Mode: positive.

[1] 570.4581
{"peaks": [[553.4326,6,"C29H61O9+"],[371.2280,18,"C16H35O9+"],[227.2008,16],[183.2112,4,"C13H27+"],[177.1123,23,"C8H17O4+"],[133.0860,69,"C6H13O3+"],[89.0598,100,"C4H9O2+"],[87.0443,6,"C4H7O2+"],[85.1014,15,"C6H13+"]]}
Identity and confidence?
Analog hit: Polidocanol | CCCCCCCCCCCCOCCOCCOCCOCCOCCOCCOCCOCCOCCO | [M+NH4]+ | delta -30.0106 | -CH2O. Formula C29H60O9, [M+NH4]+. The formula is firmer than the structure. Observed at 11.0 min.

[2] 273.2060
{"peaks": [[161.0811,100,"C7H13O4+"],[147.0653,7,"C6H11O4+"],[143.0704,70,"C7H11O3+"],[129.0547,40,"C6H9O3+"],[115.0755,61,"C6H11O2+"],[111.0442,83,"C6H7O2+"],[101.0598,14,"C5H9O2+"],[97.0650,11,"C6H9O+"],[83.0494,10,"C5H7O+"]]}
Best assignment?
C15H29O4+; most likely C15H28O4 as [M+H]+. No structure assigned. Class: Fatty Acyls. Observed at 13.5 min.

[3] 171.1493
{"peaks": [[171.1495,100,"precursor"],[153.0912,3],[148.0188,3],[125.0966,3,"C8H13O+"],[111.0806,4,"C7H11O+"],[111.0443,6],[107.0858,3,"C8H11+"],[106.9633,3],[97.0649,3,"C6H9O+"],[93.0701,3,"C7H9+"],[89.0712,71,"C3H9N2O+"],[88.9528,13],[83.0858,14,"C6H11+"]]}
What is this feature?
C9H19N2O+; most likely C9H18N2O as [M+H]+. No structure assigned. Observed at 13.6 min.

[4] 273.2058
{"peaks": [[208.9552,5],[161.0811,100,"C7H13O4+"],[147.0656,7,"C6H11O4+"],[143.0704,64,"C7H11O3+"],[129.0547,42,"C6H9O3+"],[115.0755,60,"C6H11O2+"],[111.0442,79,"C6H7O2+"],[101.0598,12,"C5H9O2+"],[97.0650,8,"C6H9O+"],[83.0493,11,"C5H7O+"]]}
Annotation?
C15H29O4+; most likely C15H28O4 as [M+H]+. No structure assigned. Class: Fatty Acyls. Observed at 13.4 min.

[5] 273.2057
{"peaks": [[161.0810,100,"C7H13O4+"],[147.0654,9,"C6H11O4+"],[143.0704,74,"C7H11O3+"],[129.0547,43,"C6H9O3+"],[115.0755,61,"C6H11O2+"],[111.0441,83,"C6H7O2+"],[101.0598,13,"C5H9O2+"],[97.0649,9,"C6H9O+"],[83.0493,10,"C5H7O+"]]}
Best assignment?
C15H29O4+; most likely C15H28O4 as [M+H]+. No structure assigned. Class: Fatty Acyls. Observed at 13.6 min.

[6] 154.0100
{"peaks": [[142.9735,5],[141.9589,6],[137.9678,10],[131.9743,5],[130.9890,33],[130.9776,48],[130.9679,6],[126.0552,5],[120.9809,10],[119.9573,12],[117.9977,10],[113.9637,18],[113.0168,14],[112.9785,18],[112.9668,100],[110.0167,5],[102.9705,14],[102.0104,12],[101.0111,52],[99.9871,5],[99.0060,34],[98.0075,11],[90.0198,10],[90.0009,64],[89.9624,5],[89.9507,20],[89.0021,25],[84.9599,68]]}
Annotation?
No annotation. Observed at 13.2 min.

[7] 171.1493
{"peaks": [[171.1495,100,"precursor"],[148.0188,4],[147.9688,3],[125.0962,3,"C8H13O+"],[111.0442,7],[106.9634,4],[93.0700,4,"C7H9+"],[89.0711,71,"C3H9N2O+"],[88.9528,18],[83.0858,12,"C6H11+"]]}
Identity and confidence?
C9H19N2O+; most likely C9H18N2O as [M+H]+. No structure assigned. Observed at 13.5 min.

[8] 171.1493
{"peaks": [[171.1494,100,"precursor"],[125.0961,3,"C8H13O+"],[125.0600,3],[111.0806,4,"C7H11O+"],[111.0442,8],[107.0855,4,"C8H11+"],[97.0648,3,"C6H9O+"],[93.0700,4,"C7H9+"],[89.0711,72,"C3H9N2O+"],[88.9528,12],[83.0858,14,"C6H11+"],[83.0494,3,"C5H7O+"]]}
Best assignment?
C9H19N2O+; most likely C9H18N2O as [M+H]+. No structure assigned. Observed at 13.8 min.

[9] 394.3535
{"peaks": [[394.3477,15],[377.3264,8,"C21H45O5+"],[195.1229,100,"C8H19O5+"],[177.1124,11],[151.0966,10,"C6H15O4+"],[133.0860,54],[107.0704,9,"C4H11O3+"],[89.0598,98],[85.1014,11,"C6H13+"]]}
Which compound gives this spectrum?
C21H48NO5+; most likely C21H44O5 as [M+NH4]+. No structure assigned. Class: Organooxygen compounds. Observed at 11.1 min.
Structure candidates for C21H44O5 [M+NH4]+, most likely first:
- 2-[2-[2-(2-tridecoxyethoxy)ethoxy]ethoxy]ethanol, CCCCCCCCCCCCCOCCOCCOCCOCCO, p=0.13
- 2-[2-[2-(2-tridecan-7-yloxyethoxy)ethoxy]ethoxy]ethanol, CCCCCCC(CCCCCC)OCCOCCOCCOCCO, p=0.06
- CCCCCCCCCCCC(C)OCCOCCOCCOCCO (in silico), p=0.04
- other, p=0.77

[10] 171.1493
{"peaks": [[171.1494,100,"precursor"],[147.9698,3],[125.0963,3,"C8H13O+"],[111.0804,3,"C7H11O+"],[111.0441,6],[107.0854,3,"C8H11+"],[106.9632,3],[97.0650,3,"C6H9O+"],[93.0701,3,"C7H9+"],[89.0711,69,"C3H9N2O+"],[88.9528,11],[83.0857,13,"C6H11+"]]}
Best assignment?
C9H19N2O+; most likely C9H18N2O as [M+H]+. No structure assigned. Observed at 13.7 min.

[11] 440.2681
{"peaks": [[198.9909,100,"C4H7O7S+"],[180.9802,27,"C4H5O6S+"],[117.0183,8,"C4H5O4+"],[101.0234,14,"C4H5O3+"],[99.0078,31,"C4H3O3+"]]}
Identity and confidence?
Tentative: Docusate (C20H38O7S, [M+NH4]+), CCCCC(CC)COC(=O)CC(C(=O)OCC(CC)CCCC)S(=O)(=O)O, or a close isomer. Belongs to Fatty Acyls. Observed at 11.5 min.

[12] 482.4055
{"peaks": [[465.3788,20,"C25H53O7+"],[447.3477,4],[283.1750,33,"C12H27O7+"],[262.2530,18,"C18H32N+"],[239.1485,4,"C10H23O6+"],[227.2011,7,"C14H27O2+"],[177.1124,22],[133.0860,64],[89.0598,100],[85.1014,23,"C6H13+"]]}
Best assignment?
C25H56NO7+; most likely C25H52O7 as [M+NH4]+. No structure assigned. Class: Organooxygen compounds. Observed at 11.0 min.
Structure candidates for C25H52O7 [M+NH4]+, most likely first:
- CCCCCCCCCCCCCOCCOCCOCCOCCOCCOCCO, p=0.30
- CC(C)CCCCCCCCCCOCCOCCOCCOCCOCCOCCO, p=0.09
- other, p=0.61

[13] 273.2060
{"peaks": [[161.0811,100,"C7H13O4+"],[147.0653,9,"C6H11O4+"],[143.0705,69,"C7H11O3+"],[129.0548,42,"C6H9O3+"],[115.0756,62,"C6H11O2+"],[111.0442,85,"C6H7O2+"],[101.0598,11,"C5H9O2+"],[97.0650,9,"C6H9O+"],[83.0495,12,"C5H7O+"]]}
Annotation?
C15H29O4+; most likely C15H28O4 as [M+H]+. No structure assigned. Class: Fatty Acyls. Observed at 13.5 min.

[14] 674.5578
{"peaks": [[327.2527,23,"C19H35O4+"],[309.2422,100,"C19H33O3+"],[299.2574,11,"C18H35O3+"],[295.2267,69,"C18H31O3+"],[291.2309,8],[277.2161,81,"C18H29O2+"],[263.2368,9,"C18H31O+"],[259.2062,8,"C18H27O+"],[245.2267,8,"C18H29+"],[217.1437,13,"C11H21O4+"],[197.1535,10,"C12H21O2+"],[185.1174,9,"C10H17O3+"],[165.1276,19,"C11H17O+"],[147.1168,13,"C11H15+"],[141.1275,8,"C9H17O+"],[139.1118,16,"C9H15O+"],[121.1014,18,"C9H13+"],[119.0858,8,"C9H11+"],[113.0962,21,"C7H13O+"],[109.1012,9,"C8H13+"],[107.0857,10,"C8H11+"],[99.0804,10,"C6H11O+"],[97.1012,12,"C7H13+"],[95.0856,20,"C7H11+"],[93.0700,10,"C7H9+"],[85.1012,12,"C6H13+"],[83.0856,10,"C6H11+"],[81.0701,18,"C6H9+"]]}
What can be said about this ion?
Ion formula C38H76NO8+; adduct and structure open. Observed at 12.3 min.

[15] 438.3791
{"peaks": [[421.3529,10,"C23H49O6+"],[239.1491,79,"C10H23O6+"],[195.1228,6,"C8H19O5+"],[177.1123,14],[151.0966,7,"C6H15O4+"],[133.0860,81],[89.0598,100],[85.1014,10,"C6H13+"]]}
What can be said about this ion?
C23H52NO6+; most likely C23H48O6 as [M+NH4]+. No structure assigned. Class: Organooxygen compounds. Observed at 11.1 min.
Structure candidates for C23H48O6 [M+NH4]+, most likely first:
- 2-[2-[2-[2-(2-tridecoxyethoxy)ethoxy]ethoxy]ethoxy]ethanol, CCCCCCCCCCCCCOCCOCCOCCOCCOCCO, p=0.30
- other, p=0.70

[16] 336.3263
{"peaks": [[336.3257,38,"precursor"],[319.2997,93,"C22H39O+"],[301.2885,54,"C22H37+"],[175.1488,14,"C13H19+"],[161.1326,18,"C12H17+"],[149.1326,19,"C11H17+"],[147.1168,25,"C11H15+"],[137.1329,16,"C10H17+"],[135.1169,27,"C10H15+"],[133.1014,28,"C10H13+"],[128.1071,12,"C7H14NO+"],[126.0915,19,"C7H12NO+"],[123.1166,37,"C9H15+"],[121.1014,33,"C9H13+"],[119.0854,18,"C9H11+"],[114.0914,21,"C6H12NO+"],[111.1169,17,"C8H15+"],[109.1013,59,"C8H13+"],[107.0855,22,"C8H11+"],[105.0698,12,"C8H9+"],[100.0757,19,"C5H10NO+"],[97.1012,53,"C7H13+"],[97.0649,14,"C6H9O+"],[95.0856,100,"C7H11+"],[93.0702,20,"C7H9+"],[83.0857,55,"C6H11+"],[81.0701,88,"C6H9+"],[79.0544,13,"C6H7+"]]}
Best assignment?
Ion formula C22H42NO+; adduct and structure open. Observed at 11.9 min.

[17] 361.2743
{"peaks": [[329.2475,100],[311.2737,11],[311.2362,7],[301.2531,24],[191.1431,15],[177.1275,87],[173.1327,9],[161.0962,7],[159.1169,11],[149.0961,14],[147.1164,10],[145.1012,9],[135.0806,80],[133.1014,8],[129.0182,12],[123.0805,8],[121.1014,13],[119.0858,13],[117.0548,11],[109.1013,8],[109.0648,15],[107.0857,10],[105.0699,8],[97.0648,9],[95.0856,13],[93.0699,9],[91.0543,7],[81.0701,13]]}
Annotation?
No confident match or formula. Observed at 11.4 min.

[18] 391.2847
{"peaks": [[391.2843,100,"precursor"],[359.2574,39,"C23H35O3+"],[327.2320,8,"C22H31O2+"],[303.2312,32,"C20H31O2+"],[191.1066,10,"C12H15O2+"],[177.1274,15,"C12H17O+"],[175.1122,11,"C12H15O+"],[163.1117,11,"C11H15O+"],[161.0964,7,"C11H13O+"],[149.0966,9,"C10H13O+"],[147.1172,8,"C11H15+"],[135.1166,9,"C10H15+"],[135.0807,17,"C9H11O+"],[133.1012,11,"C10H13+"],[131.0859,8,"C10H11+"],[123.0805,8,"C8H11O+"],[121.1013,17,"C9H13+"],[119.0857,12,"C9H11+"],[109.1014,8,"C8H13+"],[109.0649,8,"C7H9O+"],[107.0858,12,"C8H11+"],[105.0700,7,"C8H9+"],[99.0804,7,"C6H11O+"],[95.0857,9,"C7H11+"],[93.0700,11,"C7H9+"],[89.0598,10],[85.0649,6,"C5H9O+"],[81.0701,15,"C6H9+"]]}
Which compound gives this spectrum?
Ion formula C24H39O4+; adduct and structure open. Observed at 11.4 min.

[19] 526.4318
{"peaks": [[509.4050,13,"C27H57O8+"],[327.2015,23,"C14H31O8+"],[315.2902,4],[283.1742,5],[227.2009,13,"C14H27O2+"],[221.1376,5],[177.1124,25],[133.0860,80],[117.0911,4,"C6H13O2+"],[89.0598,100],[85.1013,15,"C6H13+"]]}
Best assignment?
C27H60NO8+; most likely C27H56O8 as [M+NH4]+. No structure assigned. Class: Organooxygen compounds. Observed at 11.1 min.
Structure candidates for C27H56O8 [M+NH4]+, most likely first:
- CCCCCCCCCCCCCOCCOCCOCCOCCOCCOCCOCCO, p=0.19
- CCCCCCCCCCCC(C)OCCOCCOCCOCCOCCOCCOCCO (in silico), p=0.10
- other, p=0.71

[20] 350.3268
{"peaks": [[333.2998,10,"C19H41O4+"],[179.0916,11],[151.0967,100,"C6H15O4+"],[133.0860,20],[117.0547,49,"C5H9O3+"],[107.0704,8,"C4H11O3+"],[89.0599,78],[85.1014,32,"C6H13+"]]}
What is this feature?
C19H44NO4+; most likely C19H40O4 as [M+NH4]+. No structure assigned. Class: Organooxygen compounds. Observed at 11.0 min.
Structure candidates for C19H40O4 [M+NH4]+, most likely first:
- 2-[2-(2-tridecoxyethoxy)ethoxy]ethanol, CCCCCCCCCCCCCOCCOCCOCCO, p=0.48
- other, p=0.52

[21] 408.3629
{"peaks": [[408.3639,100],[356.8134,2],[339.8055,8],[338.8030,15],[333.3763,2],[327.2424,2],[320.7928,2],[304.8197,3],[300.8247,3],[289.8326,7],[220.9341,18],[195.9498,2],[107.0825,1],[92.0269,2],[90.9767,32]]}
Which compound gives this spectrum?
Unassigned. Observed at 13.1 min.

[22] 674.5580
{"peaks": [[447.3469,6],[327.2538,9,"C19H35O4+"],[309.2424,68,"C19H33O3+"],[299.2583,7,"C18H35O3+"],[295.2267,100,"C18H31O3+"],[277.2162,84,"C18H29O2+"],[259.2052,7,"C18H27O+"],[217.1438,6,"C11H21O4+"],[169.1227,8,"C10H17O2+"],[165.1275,13,"C11H17O+"],[151.1119,7,"C10H15O+"],[147.1167,11,"C11H15+"],[141.1273,13,"C9H17O+"],[139.1119,12,"C9H15O+"],[135.1172,6,"C10H15+"],[133.1013,7,"C10H13+"],[123.1169,6,"C9H15+"],[121.1009,14,"C9H13+"],[113.0963,14,"C7H13O+"],[109.1014,8,"C8H13+"],[107.0855,10,"C8H11+"],[99.0807,8,"C6H11O+"],[97.1012,7,"C7H13+"],[95.0856,15,"C7H11+"],[93.0700,7,"C7H9+"],[85.1012,8,"C6H13+"],[83.0856,7,"C6H11+"],[81.0702,11,"C6H9+"]]}
Which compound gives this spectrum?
C38H76NO8+; most likely C38H72O8 as [M+NH4]+. No structure assigned. Observed at 12.1 min.

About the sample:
Source given for the study: environmental samples
Instrument: Q Exactive
Setting: coral reef, Moorea
Extract: solid-phase extraction (PPL)
Material: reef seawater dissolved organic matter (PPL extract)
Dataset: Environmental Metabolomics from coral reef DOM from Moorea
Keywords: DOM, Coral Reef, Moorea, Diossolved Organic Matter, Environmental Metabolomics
